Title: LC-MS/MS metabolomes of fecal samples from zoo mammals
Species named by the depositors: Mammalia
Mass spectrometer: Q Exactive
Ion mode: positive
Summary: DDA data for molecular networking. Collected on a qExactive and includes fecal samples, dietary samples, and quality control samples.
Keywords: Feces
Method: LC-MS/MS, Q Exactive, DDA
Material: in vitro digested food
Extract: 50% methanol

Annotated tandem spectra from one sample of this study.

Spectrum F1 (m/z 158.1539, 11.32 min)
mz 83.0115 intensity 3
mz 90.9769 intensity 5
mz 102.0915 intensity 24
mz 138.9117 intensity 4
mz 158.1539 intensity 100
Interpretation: Ion C9H20NO+, likely [M+H]+ of C9H19NO; structure open.

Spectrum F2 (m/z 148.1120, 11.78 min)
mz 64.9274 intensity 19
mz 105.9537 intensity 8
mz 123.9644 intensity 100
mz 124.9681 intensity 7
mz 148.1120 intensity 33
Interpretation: Not annotated.

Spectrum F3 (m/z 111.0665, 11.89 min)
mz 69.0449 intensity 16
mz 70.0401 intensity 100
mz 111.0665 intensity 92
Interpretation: Composition C4H7N4+; not identified further.

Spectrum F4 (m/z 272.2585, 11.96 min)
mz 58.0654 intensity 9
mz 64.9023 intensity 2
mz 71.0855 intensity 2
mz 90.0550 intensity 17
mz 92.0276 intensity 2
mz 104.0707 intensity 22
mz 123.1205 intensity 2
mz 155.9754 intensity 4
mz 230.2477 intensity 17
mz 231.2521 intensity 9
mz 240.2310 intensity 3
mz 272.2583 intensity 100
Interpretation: Ion C16H34NO2+, likely [M+H]+ of C16H33NO2; structure open.
Structure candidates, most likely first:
- 2-(Dodecyldimethylammonio)acetate, CCCCCCCCCCCC[N+](C)(C)CC(=O)[O-] as [M+H]+ 0.41
- Dodecyl methacrylate, C=C(C)C(=O)OCCCCCCCCCCCC as [M+NH4]+ 0.06
- tridecyl 3-aminopropanoate, CCCCCCCCCCCCCOC(=O)CCN as [M+H]+ 0.04
- other 0.49
